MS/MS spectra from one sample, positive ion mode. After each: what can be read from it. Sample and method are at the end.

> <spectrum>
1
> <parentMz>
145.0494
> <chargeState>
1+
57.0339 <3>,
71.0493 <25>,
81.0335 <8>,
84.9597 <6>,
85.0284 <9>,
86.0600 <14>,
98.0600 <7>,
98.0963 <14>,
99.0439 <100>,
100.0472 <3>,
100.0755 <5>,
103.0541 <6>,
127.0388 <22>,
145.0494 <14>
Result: The ion is C6H9O4+. Confidence 1.00. tR 181 s.
Peak assignments: 145.0494: C6H9O4+ (precursor) | 127.0388: C6H7O3+ | 99.0439: C5H7O2+ | 85.0284: C4H5O2+ | 81.0335: C5H5O+ | 71.0493: C4H7O+

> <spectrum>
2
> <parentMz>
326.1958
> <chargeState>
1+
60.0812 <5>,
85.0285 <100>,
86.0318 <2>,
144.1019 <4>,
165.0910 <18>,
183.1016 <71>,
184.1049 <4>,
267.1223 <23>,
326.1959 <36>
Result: acylcarnitine; CAR 10:3;O; C17H27NO5; [M+H]+. tR 237 s.
Peak assignments: 326.1959: C17H28NO5+ (precursor) | 267.1223: C14H19O5+ | 183.1016: C10H15O3+ | 165.0910: C10H13O2+ | 85.0285: C4H5O2+ | 60.0812: C3H10N+

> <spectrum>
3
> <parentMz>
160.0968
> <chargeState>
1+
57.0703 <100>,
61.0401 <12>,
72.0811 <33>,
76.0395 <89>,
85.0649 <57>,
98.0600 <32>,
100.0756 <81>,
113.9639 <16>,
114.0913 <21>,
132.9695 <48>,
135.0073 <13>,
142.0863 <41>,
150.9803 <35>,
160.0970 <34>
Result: Ion C7H14NO3+, likely [M+H]+ of C7H13NO3; structure open. Confidence 0.95. tR 206 s.
Structure candidates for C7H13NO3 [M+H]+, most likely first: 16% Gly-C5:0, CCCCC(=O)NCC(=O)O | 5% Isovalerylglycine, CC(C)CC(=O)NCC(=O)O | 3% 2-methylbutyrylglycine, CCC(C)C(=O)NCC(=O)O | 76% something else
Peak assignments: 160.0970: C7H14NO3+ (precursor) | 142.0863: C7H12NO2+ | 114.0913: C6H12NO+ | 100.0756: C5H10NO+ | 98.0600: C5H8NO+ | 85.0649: C5H9O+ | 76.0395: C2H6NO2+ | 72.0811: C4H10N+ | 57.0703: C4H9+

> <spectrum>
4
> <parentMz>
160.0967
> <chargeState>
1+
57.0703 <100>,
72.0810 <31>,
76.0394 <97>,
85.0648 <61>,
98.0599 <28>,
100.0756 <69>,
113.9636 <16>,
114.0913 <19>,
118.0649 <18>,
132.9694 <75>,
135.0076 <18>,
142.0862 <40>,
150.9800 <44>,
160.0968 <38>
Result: Ion C7H14NO3+, likely [M+H]+ of C7H13NO3; structure open. Confidence 0.98. tR 166 s.
Structure candidates for C7H13NO3 [M+H]+, most likely first: 7% Gly-C5:0, CCCCC(=O)NCC(=O)O | 4% Isovalerylglycine, CC(C)CC(=O)NCC(=O)O | 3% 2-methylbutyrylglycine, CCC(C)C(=O)NCC(=O)O | 86% something else
Peak assignments: 160.0968: C7H14NO3+ (precursor) | 142.0862: C7H12NO2+ | 114.0913: C6H12NO+ | 100.0756: C5H10NO+ | 98.0599: C5H8NO+ | 85.0648: C5H9O+ | 76.0394: C2H6NO2+ | 72.0810: C4H10N+ | 57.0703: C4H9+

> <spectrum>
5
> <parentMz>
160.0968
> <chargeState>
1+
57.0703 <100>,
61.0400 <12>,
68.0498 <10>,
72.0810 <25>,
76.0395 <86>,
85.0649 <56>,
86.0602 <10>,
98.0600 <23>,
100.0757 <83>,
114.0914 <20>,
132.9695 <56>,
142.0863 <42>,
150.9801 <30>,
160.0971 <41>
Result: Ion C7H14NO3+, likely [M+H]+ of C7H13NO3; structure open. Confidence 0.99. tR 311 s.
Structure candidates for C7H13NO3 [M+H]+, most likely first: 7% Gly-C5:0, CCCCC(=O)NCC(=O)O | 4% Isovalerylglycine, CC(C)CC(=O)NCC(=O)O | 3% 2-methylbutyrylglycine, CCC(C)C(=O)NCC(=O)O | 86% something else
Peak assignments: 160.0971: C7H14NO3+ (precursor) | 142.0863: C7H12NO2+ | 114.0914: C6H12NO+ | 100.0757: C5H10NO+ | 98.0600: C5H8NO+ | 86.0602: C4H8NO+ | 85.0649: C5H9O+ | 76.0395: C2H6NO2+ | 72.0810: C4H10N+ | 68.0498: C4H6N+ | 57.0703: C4H9+

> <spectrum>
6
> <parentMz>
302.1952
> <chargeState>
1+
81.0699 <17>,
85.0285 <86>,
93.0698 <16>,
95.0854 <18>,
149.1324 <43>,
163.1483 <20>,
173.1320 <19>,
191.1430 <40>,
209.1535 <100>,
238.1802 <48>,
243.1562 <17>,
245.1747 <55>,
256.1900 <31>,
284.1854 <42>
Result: [M+H]+ of CAR 8:1;O, C15H27NO5 (rule-based lipid annotation). tR 261 s.
Peak assignments: 284.1854: C15H26NO4+ | 256.1900: C14H26NO3+ | 245.1747: C13H25O4+ | 238.1802: C14H24NO2+ | 209.1535: C13H21O2+ | 191.1430: C13H19O+ | 173.1320: C13H17+ | 163.1483: C12H19+ | 149.1324: C11H17+ | 95.0854: C7H11+ | 93.0698: C7H9+ | 85.0285: C4H5O2+ | 81.0699: C6H9+

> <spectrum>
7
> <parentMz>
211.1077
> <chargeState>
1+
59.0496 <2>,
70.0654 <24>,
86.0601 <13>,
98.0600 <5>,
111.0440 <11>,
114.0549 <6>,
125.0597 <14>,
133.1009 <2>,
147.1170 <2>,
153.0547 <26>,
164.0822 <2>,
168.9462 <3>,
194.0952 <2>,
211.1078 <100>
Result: Ion C10H15N2O3+, likely [M+H]+ of C10H14N2O3; structure open. Confidence 0.93. tR 151 s.
Structure candidates for C10H14N2O3 [M+H]+, most likely first: 40% Cyclic-Pro-hyp, O=C1C2CC(O)CN2C(=O)C2CCCN12 | 7% Pelopurin A, O=C1C2CCCN2C(=O)C2(O)CCCN12 | 5% C=CCC1C(=O)N2CCCC2C(=O)N1O | 4% O=C1C2C(O)CCN2C(=O)C2CCCN12 (in silico) | 44% something else
Peak assignments: 211.1078: C10H15N2O3+ (precursor) | 153.0547: C8H9O3+ | 125.0597: C7H9O2+ | 114.0549: C5H8NO2+ | 111.0440: C6H7O2+ | 98.0600: C5H8NO+ | 86.0601: C4H8NO+ | 70.0654: C4H8N+ | 59.0496: C3H7O+

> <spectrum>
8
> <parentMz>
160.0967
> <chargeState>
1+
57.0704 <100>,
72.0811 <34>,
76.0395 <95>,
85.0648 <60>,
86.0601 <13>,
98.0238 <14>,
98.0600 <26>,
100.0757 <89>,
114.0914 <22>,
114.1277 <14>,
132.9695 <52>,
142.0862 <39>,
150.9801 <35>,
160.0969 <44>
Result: Ion C7H14NO3+, likely [M+H]+ of C7H13NO3; structure open. Confidence 0.95. tR 244 s.
Structure candidates for C7H13NO3 [M+H]+, most likely first: 16% Gly-C5:0, CCCCC(=O)NCC(=O)O | 5% Isovalerylglycine, CC(C)CC(=O)NCC(=O)O | 3% 2-methylbutyrylglycine, CCC(C)C(=O)NCC(=O)O | 76% something else
Peak assignments: 160.0969: C7H14NO3+ (precursor) | 142.0862: C7H12NO2+ | 114.0914: C6H12NO+ | 100.0757: C5H10NO+ | 98.0600: C5H8NO+ | 98.0238: C4H4NO2+ | 86.0601: C4H8NO+ | 85.0648: C5H9O+ | 76.0395: C2H6NO2+ | 72.0811: C4H10N+ | 57.0704: C4H9+

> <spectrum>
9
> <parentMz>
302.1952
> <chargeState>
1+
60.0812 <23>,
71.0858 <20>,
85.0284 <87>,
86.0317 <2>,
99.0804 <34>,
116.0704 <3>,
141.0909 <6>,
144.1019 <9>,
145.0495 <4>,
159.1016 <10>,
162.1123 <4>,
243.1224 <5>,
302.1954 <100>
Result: acylcarnitine; CAR 8:1;O; C15H27NO5; [M+H]+. tR 179 s.
Peak assignments: 302.1954: C15H28NO5+ (precursor) | 243.1224: C12H19O5+ | 162.1123: C7H16NO3+ | 159.1016: C8H15O3+ | 145.0495: C6H9O4+ | 144.1019: C7H14NO2+ | 141.0909: C8H13O2+ | 99.0804: C6H11O+ | 85.0284: C4H5O2+ | 71.0858: C5H11+ | 60.0812: C3H10N+

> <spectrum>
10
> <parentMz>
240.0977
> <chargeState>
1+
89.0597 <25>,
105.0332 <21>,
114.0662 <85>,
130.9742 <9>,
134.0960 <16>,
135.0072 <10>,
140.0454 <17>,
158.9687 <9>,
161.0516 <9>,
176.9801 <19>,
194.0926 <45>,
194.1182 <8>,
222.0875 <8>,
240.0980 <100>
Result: Tentative composition C10H14N3O4+. Confidence 0.52. tR 380 s.
Peak assignments: 240.0980: C10H14N3O4+ (precursor) | 222.0875: C10H12N3O3+ | 194.0926: C9H12N3O2+ | 140.0454: C5H6N3O2+ | 134.0960: C9H12N+ | 114.0662: C4H8N3O+ | 105.0332: C7H5O+ | 89.0597: C4H9O2+

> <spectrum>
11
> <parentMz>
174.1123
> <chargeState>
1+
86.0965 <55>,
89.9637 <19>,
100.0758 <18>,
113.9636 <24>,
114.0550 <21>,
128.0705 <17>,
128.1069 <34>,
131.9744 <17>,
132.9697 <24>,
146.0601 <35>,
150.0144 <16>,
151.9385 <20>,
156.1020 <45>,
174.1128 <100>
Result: Ion C8H16NO3+, likely [M+H]+ of C8H15NO3; structure open. Confidence 0.95. tR 316 s.
Structure candidates for C8H15NO3 [M+H]+, most likely first: 12% N-acetyl-l-leucine, CC(=O)NC(CC(C)C)C(=O)O | 4% N-Acetyl-allo-isoleucine, CCC(C)C(NC(C)=O)C(=O)O | 4% N-acetyl-d-norleucine, CCCCC(NC(C)=O)C(=O)O | 80% something else
Peak assignments: 174.1128: C8H16NO3+ (precursor) | 156.1020: C8H14NO2+ | 128.1069: C7H14NO+ | 128.0705: C6H10NO2+ | 114.0550: C5H8NO2+ | 100.0758: C5H10NO+ | 86.0965: C5H12N+

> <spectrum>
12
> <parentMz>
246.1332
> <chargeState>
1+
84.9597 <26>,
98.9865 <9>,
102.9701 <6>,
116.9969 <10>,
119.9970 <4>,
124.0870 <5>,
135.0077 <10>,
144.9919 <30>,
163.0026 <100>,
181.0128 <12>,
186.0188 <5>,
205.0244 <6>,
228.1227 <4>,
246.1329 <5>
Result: Unknown. tR 394 s.

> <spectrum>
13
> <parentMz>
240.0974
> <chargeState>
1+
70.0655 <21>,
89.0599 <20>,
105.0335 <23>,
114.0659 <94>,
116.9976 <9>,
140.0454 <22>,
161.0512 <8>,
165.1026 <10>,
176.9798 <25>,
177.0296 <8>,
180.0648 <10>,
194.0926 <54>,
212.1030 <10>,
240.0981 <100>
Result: Tentative composition C10H14N3O4+. Confidence 0.52. tR 349 s.
Peak assignments: 240.0981: C10H14N3O4+ (precursor) | 212.1030: C9H14N3O3+ | 194.0926: C9H12N3O2+ | 180.0648: C9H10NO3+ | 177.0296: C8H5N2O3+ | 165.1026: C9H13N2O+ | 140.0454: C5H6N3O2+ | 114.0659: C4H8N3O+ | 105.0335: C7H5O+ | 89.0599: C4H9O2+ | 70.0655: C4H8N+

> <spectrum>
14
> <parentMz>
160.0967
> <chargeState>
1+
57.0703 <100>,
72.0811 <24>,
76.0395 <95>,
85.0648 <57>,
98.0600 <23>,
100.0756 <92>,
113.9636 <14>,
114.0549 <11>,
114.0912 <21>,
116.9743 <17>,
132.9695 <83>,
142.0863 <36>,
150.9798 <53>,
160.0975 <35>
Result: Ion C7H14NO3+, likely [M+H]+ of C7H13NO3; structure open. Confidence 0.98. tR 391 s.
Structure candidates for C7H13NO3 [M+H]+, most likely first: 7% Gly-C5:0, CCCCC(=O)NCC(=O)O | 4% Isovalerylglycine, CC(C)CC(=O)NCC(=O)O | 3% 2-methylbutyrylglycine, CCC(C)C(=O)NCC(=O)O | 86% something else
Peak assignments: 160.0975: C7H14NO3+ (precursor) | 142.0863: C7H12NO2+ | 114.0912: C6H12NO+ | 114.0549: C5H8NO2+ | 100.0756: C5H10NO+ | 98.0600: C5H8NO+ | 85.0648: C5H9O+ | 76.0395: C2H6NO2+ | 72.0811: C4H10N+ | 57.0703: C4H9+

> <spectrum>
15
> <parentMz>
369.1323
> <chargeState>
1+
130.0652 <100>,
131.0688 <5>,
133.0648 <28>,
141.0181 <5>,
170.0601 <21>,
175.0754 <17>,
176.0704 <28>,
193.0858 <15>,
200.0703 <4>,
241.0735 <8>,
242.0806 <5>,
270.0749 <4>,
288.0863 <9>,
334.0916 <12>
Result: No annotation. tR 141 s.

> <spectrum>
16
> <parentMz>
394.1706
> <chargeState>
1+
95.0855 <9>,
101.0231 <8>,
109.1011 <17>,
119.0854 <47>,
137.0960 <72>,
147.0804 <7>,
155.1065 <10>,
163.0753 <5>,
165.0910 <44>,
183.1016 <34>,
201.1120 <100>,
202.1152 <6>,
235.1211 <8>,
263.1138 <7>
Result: Ion C16H28NO10+, likely [M+NH4]+ of C16H24O10; structure open. Confidence 0.98. tR 175 s.
Peak assignments: 201.1120: C10H17O4+ | 183.1016: C10H15O3+ | 165.0910: C10H13O2+ | 163.0753: C10H11O2+ | 155.1065: C9H15O2+ | 147.0804: C10H11O+ | 137.0960: C9H13O+ | 119.0854: C9H11+ | 109.1011: C8H13+ | 101.0231: C4H5O3+ | 95.0855: C7H11+

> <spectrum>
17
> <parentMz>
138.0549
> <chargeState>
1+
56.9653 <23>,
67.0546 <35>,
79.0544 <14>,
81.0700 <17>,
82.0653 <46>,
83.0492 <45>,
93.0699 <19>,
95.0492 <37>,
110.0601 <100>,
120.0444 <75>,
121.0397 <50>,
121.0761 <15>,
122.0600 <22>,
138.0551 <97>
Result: The ion is C7H8NO2+. Confidence 0.98. tR 109 s.
Peak assignments: 138.0551: C7H8NO2+ (precursor) | 120.0444: C7H6NO+ | 110.0601: C6H8NO+ | 95.0492: C6H7O+ | 83.0492: C5H7O+ | 82.0653: C5H8N+ | 79.0544: C6H7+ | 67.0546: C5H7+

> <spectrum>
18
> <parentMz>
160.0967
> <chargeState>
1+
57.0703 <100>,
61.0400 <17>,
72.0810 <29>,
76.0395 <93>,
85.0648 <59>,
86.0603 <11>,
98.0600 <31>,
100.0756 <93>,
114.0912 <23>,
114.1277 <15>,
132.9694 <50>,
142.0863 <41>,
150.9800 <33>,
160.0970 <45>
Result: Ion C7H14NO3+, likely [M+H]+ of C7H13NO3; structure open. Confidence 0.95. tR 280 s.
Structure candidates for C7H13NO3 [M+H]+, most likely first: 16% Gly-C5:0, CCCCC(=O)NCC(=O)O | 5% Isovalerylglycine, CC(C)CC(=O)NCC(=O)O | 3% 2-methylbutyrylglycine, CCC(C)C(=O)NCC(=O)O | 76% something else
Peak assignments: 160.0970: C7H14NO3+ (precursor) | 142.0863: C7H12NO2+ | 114.0912: C6H12NO+ | 100.0756: C5H10NO+ | 98.0600: C5H8NO+ | 86.0603: C4H8NO+ | 85.0648: C5H9O+ | 76.0395: C2H6NO2+ | 72.0810: C4H10N+ | 57.0703: C4H9+

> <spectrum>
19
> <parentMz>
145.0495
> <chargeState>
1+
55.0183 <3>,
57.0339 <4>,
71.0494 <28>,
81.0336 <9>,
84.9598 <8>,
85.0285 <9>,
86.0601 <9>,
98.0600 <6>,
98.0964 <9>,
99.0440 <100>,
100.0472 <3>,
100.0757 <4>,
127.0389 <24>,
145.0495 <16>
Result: The ion is C6H9O4+. Confidence 1.00. tR 144 s.
Peak assignments: 145.0495: C6H9O4+ (precursor) | 127.0389: C6H7O3+ | 99.0440: C5H7O2+ | 85.0285: C4H5O2+ | 81.0336: C5H5O+ | 71.0494: C4H7O+ | 57.0339: C3H5O+

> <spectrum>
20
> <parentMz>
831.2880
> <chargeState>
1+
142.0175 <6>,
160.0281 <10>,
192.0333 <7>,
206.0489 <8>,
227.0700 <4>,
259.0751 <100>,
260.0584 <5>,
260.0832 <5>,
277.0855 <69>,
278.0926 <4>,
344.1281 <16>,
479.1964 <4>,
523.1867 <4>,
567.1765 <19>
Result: Unknown. tR 90 s.

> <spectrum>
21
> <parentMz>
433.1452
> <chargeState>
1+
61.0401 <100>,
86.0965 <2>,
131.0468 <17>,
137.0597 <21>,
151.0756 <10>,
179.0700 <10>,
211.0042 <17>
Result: Unassigned. tR 116 s.

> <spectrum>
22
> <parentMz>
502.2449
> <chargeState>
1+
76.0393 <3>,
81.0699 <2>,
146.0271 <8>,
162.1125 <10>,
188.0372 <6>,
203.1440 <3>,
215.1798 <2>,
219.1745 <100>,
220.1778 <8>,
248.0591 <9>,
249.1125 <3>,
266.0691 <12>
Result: Unassigned. tR 250 s.

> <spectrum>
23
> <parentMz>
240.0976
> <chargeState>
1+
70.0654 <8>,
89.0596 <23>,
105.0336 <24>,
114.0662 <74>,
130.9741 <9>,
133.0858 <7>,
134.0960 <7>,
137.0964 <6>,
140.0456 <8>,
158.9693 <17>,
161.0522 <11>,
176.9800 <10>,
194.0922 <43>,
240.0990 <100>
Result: Tentative composition C10H14N3O4+. Confidence 0.52. tR 411 s.
Peak assignments: 240.0990: C10H14N3O4+ (precursor) | 194.0922: C9H12N3O2+ | 140.0456: C5H6N3O2+ | 137.0964: C9H13O+ | 134.0960: C9H12N+ | 114.0662: C4H8N3O+ | 105.0336: C7H5O+ | 89.0596: C4H9O2+ | 70.0654: C4H8N+

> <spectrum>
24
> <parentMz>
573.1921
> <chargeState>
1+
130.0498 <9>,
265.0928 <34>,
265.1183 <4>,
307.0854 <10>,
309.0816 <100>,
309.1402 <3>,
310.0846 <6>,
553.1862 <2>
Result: No confident match or formula. tR 91 s.

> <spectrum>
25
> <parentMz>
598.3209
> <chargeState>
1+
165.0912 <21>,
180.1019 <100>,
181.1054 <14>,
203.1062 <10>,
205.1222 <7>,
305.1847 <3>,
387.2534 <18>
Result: Unknown. tR 308 s.

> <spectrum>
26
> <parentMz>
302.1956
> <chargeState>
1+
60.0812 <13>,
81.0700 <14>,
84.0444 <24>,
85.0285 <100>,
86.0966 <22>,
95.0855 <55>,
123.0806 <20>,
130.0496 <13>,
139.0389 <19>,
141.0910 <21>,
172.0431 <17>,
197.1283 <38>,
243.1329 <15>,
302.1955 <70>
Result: Fragments are those of a acylcarnitine. Mass fits CAR 8:1;O, C15H27NO5, as [M+H]+. tR 114 s.
Peak assignments: 302.1955: C15H28NO5+ (precursor) | 141.0910: C8H13O2+ | 139.0389: C7H7O3+ | 130.0496: C5H8NO3+ | 123.0806: C8H11O+ | 95.0855: C7H11+ | 86.0966: C5H12N+ | 85.0285: C4H5O2+ | 84.0444: C4H6NO+ | 81.0700: C6H9+ | 60.0812: C3H10N+

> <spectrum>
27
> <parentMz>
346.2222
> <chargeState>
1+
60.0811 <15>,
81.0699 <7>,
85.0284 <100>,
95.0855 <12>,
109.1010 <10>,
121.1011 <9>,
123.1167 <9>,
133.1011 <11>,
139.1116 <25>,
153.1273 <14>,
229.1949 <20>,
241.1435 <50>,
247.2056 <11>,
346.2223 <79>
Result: Fragments are those of a acylcarnitine. Mass fits CAR 10:1;O2, C17H31NO6, as [M+H]+. tR 184 s.
Peak assignments: 346.2223: C17H32NO6+ (precursor) | 241.1435: C13H21O4+ | 153.1273: C10H17O+ | 139.1116: C9H15O+ | 133.1011: C10H13+ | 123.1167: C9H15+ | 121.1011: C9H13+ | 109.1010: C8H13+ | 95.0855: C7H11+ | 85.0284: C4H5O2+ | 81.0699: C6H9+ | 60.0811: C3H10N+

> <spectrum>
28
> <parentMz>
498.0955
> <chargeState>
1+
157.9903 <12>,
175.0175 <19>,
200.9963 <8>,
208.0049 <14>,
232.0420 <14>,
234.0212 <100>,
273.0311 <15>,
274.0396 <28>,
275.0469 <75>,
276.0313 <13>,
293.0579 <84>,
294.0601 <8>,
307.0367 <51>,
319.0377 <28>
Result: No confident match or formula. tR 89 s.

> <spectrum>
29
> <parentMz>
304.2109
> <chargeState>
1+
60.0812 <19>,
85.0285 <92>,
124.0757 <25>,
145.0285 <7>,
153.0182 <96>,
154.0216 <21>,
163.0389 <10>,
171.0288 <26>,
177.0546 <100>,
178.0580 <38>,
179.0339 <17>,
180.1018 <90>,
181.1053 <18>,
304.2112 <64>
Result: Level 3: CAR 8:0;O | C15H29NO5 | [M+H]+. tR 209 s.
Peak assignments: 304.2112: C15H30NO5+ (precursor) | 124.0757: C7H10NO+ | 85.0285: C4H5O2+ | 60.0812: C3H10N+

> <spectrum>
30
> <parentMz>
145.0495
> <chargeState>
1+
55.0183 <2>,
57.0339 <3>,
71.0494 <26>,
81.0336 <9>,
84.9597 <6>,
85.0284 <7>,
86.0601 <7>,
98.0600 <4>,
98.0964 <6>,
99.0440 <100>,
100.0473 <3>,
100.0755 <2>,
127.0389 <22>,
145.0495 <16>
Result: The ion is C6H9O4+. Confidence 1.00. tR 113 s.
Peak assignments: 145.0495: C6H9O4+ (precursor) | 127.0389: C6H7O3+ | 99.0440: C5H7O2+ | 85.0284: C4H5O2+ | 81.0336: C5H5O+ | 71.0494: C4H7O+

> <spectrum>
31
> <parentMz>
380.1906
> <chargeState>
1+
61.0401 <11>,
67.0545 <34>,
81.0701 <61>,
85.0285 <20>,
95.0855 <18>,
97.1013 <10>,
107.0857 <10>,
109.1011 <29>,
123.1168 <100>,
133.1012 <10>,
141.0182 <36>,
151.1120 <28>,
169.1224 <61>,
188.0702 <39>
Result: The ion is C16H30NO9+. Confidence 0.97. tR 210 s.
Peak assignments: 188.0702: C11H10NO2+ | 169.1224: C10H17O2+ | 151.1120: C10H15O+ | 141.0182: C6H5O4+ | 133.1012: C10H13+ | 123.1168: C9H15+ | 109.1011: C8H13+ | 107.0857: C8H11+ | 97.1013: C7H13+ | 95.0855: C7H11+ | 85.0285: C4H5O2+ | 81.0701: C6H9+ | 67.0545: C5H7+

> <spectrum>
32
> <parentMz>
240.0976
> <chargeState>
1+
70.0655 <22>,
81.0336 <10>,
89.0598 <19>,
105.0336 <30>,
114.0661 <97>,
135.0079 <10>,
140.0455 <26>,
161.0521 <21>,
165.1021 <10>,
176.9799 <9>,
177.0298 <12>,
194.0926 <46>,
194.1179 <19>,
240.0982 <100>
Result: Tentative composition C10H14N3O4+. Confidence 0.52. tR 318 s.
Peak assignments: 240.0982: C10H14N3O4+ (precursor) | 194.0926: C9H12N3O2+ | 177.0298: C8H5N2O3+ | 165.1021: C9H13N2O+ | 140.0455: C5H6N3O2+ | 114.0661: C4H8N3O+ | 105.0336: C7H5O+ | 89.0598: C4H9O2+ | 81.0336: C5H5O+ | 70.0655: C4H8N+

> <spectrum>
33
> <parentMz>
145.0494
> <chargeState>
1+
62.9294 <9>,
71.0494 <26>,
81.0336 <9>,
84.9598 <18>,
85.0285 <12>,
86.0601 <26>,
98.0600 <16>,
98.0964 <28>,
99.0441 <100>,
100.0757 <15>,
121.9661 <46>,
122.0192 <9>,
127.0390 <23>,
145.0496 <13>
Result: The ion is C6H9O4+. Confidence 1.00. tR 333 s.
Peak assignments: 145.0496: C6H9O4+ (precursor) | 127.0390: C6H7O3+ | 99.0441: C5H7O2+ | 85.0285: C4H5O2+ | 81.0336: C5H5O+ | 71.0494: C4H7O+

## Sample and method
Species: Homo sapiens
Instrument: Q Exactive
Study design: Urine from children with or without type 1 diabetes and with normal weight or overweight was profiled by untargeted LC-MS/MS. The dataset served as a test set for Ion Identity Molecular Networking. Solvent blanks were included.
Material: urine
Method: C18 RP-UHPLC, positive mode, Q Exactive
Title: IIN - Seed Urine Data
